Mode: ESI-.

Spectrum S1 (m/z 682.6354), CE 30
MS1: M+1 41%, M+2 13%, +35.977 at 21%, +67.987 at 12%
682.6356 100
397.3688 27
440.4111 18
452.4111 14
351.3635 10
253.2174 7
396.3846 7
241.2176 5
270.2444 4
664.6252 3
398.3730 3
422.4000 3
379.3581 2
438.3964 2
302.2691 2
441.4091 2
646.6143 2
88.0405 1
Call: The ion is C42H84NO5-. Class: Sphingolipids. Confidence 1.00. Elutes at 18.2 min.

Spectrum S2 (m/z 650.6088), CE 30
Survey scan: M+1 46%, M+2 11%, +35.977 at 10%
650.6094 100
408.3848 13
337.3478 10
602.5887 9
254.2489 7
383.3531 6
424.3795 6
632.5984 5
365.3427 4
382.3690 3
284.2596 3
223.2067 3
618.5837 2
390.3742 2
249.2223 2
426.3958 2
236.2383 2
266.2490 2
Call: Fragments: 602.5887 C40H76NO2-, 424.3795 C26H50NO3-, 408.3848 C26H50NO2-, 383.3531 C24H47O3-, 337.3478 C23H45O-, 254.2489 C16H32NO-. The ion is C41H80NO4-. Confidence 1.00. Elutes at 18.3 min.

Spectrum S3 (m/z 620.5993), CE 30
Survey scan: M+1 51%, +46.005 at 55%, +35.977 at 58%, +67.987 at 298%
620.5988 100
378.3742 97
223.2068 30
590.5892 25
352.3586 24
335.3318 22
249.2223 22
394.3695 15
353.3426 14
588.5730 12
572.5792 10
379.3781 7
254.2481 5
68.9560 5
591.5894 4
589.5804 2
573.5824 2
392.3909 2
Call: The ion is C40H78NO3-. Class: Sphingolipids. Confidence 0.98. Elutes at 18.3 min.

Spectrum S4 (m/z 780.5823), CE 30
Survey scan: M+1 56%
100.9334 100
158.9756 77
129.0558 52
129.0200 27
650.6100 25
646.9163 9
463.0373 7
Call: Unknown. Elutes at 18.3 min.

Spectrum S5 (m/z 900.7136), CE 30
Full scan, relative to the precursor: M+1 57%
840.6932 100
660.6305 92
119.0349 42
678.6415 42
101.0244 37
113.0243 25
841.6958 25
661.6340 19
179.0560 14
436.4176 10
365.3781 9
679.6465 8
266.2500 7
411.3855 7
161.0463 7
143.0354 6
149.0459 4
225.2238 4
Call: C51H98NO11-; most likely C49H95NO9 as [M+CH3COO]-. No structure assigned. Class: Sphingolipids. Confidence 0.99. Elutes at 18.4 min.

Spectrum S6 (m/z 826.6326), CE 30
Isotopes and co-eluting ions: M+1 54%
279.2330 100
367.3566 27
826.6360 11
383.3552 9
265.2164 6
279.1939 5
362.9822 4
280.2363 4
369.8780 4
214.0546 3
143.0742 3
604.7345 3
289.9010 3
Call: Assigned ions: 279.2330 C18H31O2-, 265.2164 C17H29O2-. C47H89NO8P-; most likely C47H90NO8P as [M-H]-. No structure assigned. Class: Glycerophospholipids. Confidence 0.96. Elutes at 18.5 min.

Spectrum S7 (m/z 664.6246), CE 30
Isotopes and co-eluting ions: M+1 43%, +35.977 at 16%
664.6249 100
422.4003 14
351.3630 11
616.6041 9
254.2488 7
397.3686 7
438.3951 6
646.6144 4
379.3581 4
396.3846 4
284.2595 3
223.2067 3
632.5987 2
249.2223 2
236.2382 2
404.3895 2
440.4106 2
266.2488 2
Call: Fragments: 422.4003 C27H52NO2-, 351.3630 C24H47O-. The ion is C42H82NO4-. Confidence 1.00. Elutes at 18.6 min.

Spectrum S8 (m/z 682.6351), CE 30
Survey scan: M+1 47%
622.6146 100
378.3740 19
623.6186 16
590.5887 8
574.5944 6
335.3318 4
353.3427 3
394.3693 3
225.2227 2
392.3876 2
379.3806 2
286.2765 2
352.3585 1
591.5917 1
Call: Main product ions: 622.6146 C40H80NO3-, 590.5887 C39H76NO2-, 574.5944 C39H76NO-, 378.3740 C25H48NO-, 335.3318 C23H43O-. [M+CH3COO]- of Cer 40:0;O2, C40H81NO3. Confidence 0.96. Elutes at 18.7 min.

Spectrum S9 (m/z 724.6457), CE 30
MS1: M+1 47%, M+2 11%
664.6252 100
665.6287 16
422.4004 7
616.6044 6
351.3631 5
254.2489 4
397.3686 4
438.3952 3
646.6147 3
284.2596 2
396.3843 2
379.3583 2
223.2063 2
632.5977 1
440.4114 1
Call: Assigned ions: 664.6252 C42H82NO4-, 616.6044 C41H78NO2-, 422.4004 C27H52NO2-, 351.3631 C24H47O-, 254.2489 C16H32NO-. C44H86NO6-; most likely C42H83NO4 as [M+CH3COO]-. No structure assigned. Class: Sphingolipids. Confidence 0.99. Elutes at 18.7 min.

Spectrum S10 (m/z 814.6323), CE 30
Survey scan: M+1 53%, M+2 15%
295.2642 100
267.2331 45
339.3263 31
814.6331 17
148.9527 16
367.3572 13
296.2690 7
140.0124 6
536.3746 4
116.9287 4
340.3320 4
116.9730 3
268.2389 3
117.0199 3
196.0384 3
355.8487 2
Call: phosphatidylethanolamine; PE 41:1; C46H90NO8P; [M-H]-. Elutes at 18.8 min.

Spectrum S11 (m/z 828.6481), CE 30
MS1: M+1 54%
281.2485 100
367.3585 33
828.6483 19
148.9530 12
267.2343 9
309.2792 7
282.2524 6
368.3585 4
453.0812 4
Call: C47H91NO8P-; most likely C47H92NO8P as [M-H]-. No structure assigned. Class: Glycerophospholipids. Confidence 0.97. Elutes at 19.0 min.

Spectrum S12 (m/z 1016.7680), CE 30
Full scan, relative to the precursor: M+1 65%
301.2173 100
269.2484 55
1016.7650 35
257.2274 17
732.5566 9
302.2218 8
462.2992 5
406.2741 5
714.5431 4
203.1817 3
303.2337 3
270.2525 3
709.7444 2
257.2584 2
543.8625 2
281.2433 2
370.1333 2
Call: Assigned ions: 301.2173 C20H29O2-, 269.2484 C17H33O2-, 257.2274 C19H29-. C60H107NO9P-; most likely C60H108NO9P as [M-H]-. No structure assigned. Class: Glycerophospholipids. Confidence 0.97. Elutes at 19.0 min.
Candidates for C60H108NO9P [M-H]-, with the chance of each: CCC=CCC=CCC=CCC=CCC=CCCCC(=O)OC(COC(=O)CCCCCCCCCCCCCCCC)COP(=O)(O)OCCNC(=O)CCCCCCCCCCCCCCCCC 0.50; CCC=CCC=CCC=CCC=CCC=CCCCC(=O)OCC(COP(=O)(O)OCCNC(=O)CCCCCCCCCCCCCCCCC)OC(=O)CCCCCCCCCCCCCCCC 0.15; not listed 0.35

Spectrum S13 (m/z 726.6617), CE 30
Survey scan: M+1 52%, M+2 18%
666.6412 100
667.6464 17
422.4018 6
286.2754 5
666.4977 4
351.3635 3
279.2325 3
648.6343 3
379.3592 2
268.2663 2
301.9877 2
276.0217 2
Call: C44H88NO6-; most likely C42H85NO4 as [M+CH3COO]-. No structure assigned. Class: Sphingolipids. Confidence 0.99. Elutes at 19.1 min.

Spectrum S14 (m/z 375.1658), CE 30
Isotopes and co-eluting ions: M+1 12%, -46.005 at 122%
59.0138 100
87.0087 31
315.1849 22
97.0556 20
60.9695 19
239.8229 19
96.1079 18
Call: The ion is C17H27O9-. Another ion of the same compound would help confirm this. Confidence 0.92. Elutes at 19.1 min.

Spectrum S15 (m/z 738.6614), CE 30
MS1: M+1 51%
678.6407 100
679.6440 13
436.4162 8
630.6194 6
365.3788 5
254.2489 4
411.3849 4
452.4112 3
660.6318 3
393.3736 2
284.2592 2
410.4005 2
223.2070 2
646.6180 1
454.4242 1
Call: The ion is C45H88NO6-. Class: Sphingolipids. Confidence 0.99. Elutes at 19.2 min.

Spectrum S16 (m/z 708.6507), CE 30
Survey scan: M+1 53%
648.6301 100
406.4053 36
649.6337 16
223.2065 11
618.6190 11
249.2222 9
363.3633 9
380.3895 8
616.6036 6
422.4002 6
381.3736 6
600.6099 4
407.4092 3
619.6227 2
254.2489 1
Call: C44H86NO5-; most likely C42H83NO3 as [M+CH3COO]-. No structure assigned. Class: Sphingolipids. Confidence 0.99. Elutes at 19.2 min.

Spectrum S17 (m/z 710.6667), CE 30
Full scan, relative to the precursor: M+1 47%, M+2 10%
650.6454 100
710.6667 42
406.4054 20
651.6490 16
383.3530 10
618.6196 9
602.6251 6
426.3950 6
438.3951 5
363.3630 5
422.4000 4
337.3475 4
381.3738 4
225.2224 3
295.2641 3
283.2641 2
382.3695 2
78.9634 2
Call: The ion is C44H88NO5-. Class: Sphingolipids. Confidence 1.00. Elutes at 19.3 min.

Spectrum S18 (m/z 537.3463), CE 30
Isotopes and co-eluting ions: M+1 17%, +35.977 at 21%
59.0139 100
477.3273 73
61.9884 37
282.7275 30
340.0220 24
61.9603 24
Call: No confident match or formula. Elutes at 19.5 min.

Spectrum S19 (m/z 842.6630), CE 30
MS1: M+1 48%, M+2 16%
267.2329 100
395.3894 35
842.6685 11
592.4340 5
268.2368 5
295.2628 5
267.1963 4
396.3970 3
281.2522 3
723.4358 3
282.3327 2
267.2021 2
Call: Fragments: 592.4340 C31H63NO7P-, 395.3894 C26H51O2-, 267.2329 C17H31O2-. C48H93NO8P-; most likely C48H94NO8P as [M-H]-. No structure assigned. Class: Glycerophospholipids. Confidence 0.99. Elutes at 19.5 min.

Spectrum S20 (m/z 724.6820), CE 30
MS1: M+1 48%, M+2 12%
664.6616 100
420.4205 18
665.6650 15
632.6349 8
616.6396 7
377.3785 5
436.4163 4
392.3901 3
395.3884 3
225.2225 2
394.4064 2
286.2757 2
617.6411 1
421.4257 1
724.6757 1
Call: Assigned ions: 664.6616 C43H86NO3-, 632.6349 C42H82NO2-, 420.4205 C28H54NO-. The ion is C45H90NO5-. Class: Sphingolipids. Confidence 1.00. Elutes at 19.8 min.

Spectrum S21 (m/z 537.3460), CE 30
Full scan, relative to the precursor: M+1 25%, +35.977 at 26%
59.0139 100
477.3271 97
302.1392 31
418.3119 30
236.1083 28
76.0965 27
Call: Not annotated. Elutes at 19.9 min.

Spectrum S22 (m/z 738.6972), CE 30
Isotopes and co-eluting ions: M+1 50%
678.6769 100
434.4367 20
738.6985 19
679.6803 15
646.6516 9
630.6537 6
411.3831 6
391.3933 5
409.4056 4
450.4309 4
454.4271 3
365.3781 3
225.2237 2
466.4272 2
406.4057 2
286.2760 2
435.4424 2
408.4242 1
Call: Assigned ions: 678.6769 C44H88NO3-, 434.4367 C29H56NO-. The ion is C46H92NO5-. Class: Sphingolipids. Confidence 1.00. Elutes at 19.9 min.

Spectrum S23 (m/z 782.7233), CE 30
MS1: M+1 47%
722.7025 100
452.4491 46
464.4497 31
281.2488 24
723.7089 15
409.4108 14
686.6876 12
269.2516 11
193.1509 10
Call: [M+CH3COO]- of Cer 46:0;O3, C46H93NO4. Confidence 0.98. Elutes at 20.0 min.

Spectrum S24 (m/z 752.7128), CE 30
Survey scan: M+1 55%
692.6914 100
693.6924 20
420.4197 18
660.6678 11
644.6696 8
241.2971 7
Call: Main product ions: 692.6914 C45H90NO3-, 660.6678 C44H86NO2-. C47H94NO5-; most likely C45H91NO3 as [M+CH3COO]-. No structure assigned. Class: Sphingolipids. Confidence 0.98. Elutes at 20.3 min.

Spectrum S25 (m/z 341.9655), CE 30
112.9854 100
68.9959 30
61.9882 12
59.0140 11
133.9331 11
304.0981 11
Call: Not annotated. Elutes at 22.1 min.

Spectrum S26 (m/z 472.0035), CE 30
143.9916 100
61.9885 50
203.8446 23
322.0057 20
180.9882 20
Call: Unassigned. Elutes at 23.9 min.

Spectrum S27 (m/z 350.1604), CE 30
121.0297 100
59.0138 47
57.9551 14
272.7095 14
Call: The ion is C18H24NO6-. Confidence 0.94. Elutes at 25.1 min.

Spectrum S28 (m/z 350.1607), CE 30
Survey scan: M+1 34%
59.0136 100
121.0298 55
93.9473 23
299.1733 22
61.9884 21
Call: The ion is C18H24NO6-. Confidence 0.90. Elutes at 26.3 min.

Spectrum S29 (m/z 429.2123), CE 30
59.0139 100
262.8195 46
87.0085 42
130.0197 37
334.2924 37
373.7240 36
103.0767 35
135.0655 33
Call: The ion is C21H33O9-. Another ion of the same compound would help confirm this. Confidence 0.91. Elutes at 27.1 min.

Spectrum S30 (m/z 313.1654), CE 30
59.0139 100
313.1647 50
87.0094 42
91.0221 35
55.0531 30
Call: The ion is C16H25O6-. Confidence 0.91. Elutes at 29.3 min.

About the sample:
Sample origin: Caenorhabditis elegans
MS platform: Thermo Orbitrap ID-X Tribrid
Preparation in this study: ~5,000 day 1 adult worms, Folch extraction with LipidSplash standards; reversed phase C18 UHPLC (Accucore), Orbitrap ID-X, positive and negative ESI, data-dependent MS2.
Run details: material: whole worms (day 1 adults); method: negative mode lipidomics, C18; time: day 1 adult; medium: NGM plates with OP50, 51 mM NaCl; genotype: osm-8(dr170) ptr-23(dr180) double mutant
Title: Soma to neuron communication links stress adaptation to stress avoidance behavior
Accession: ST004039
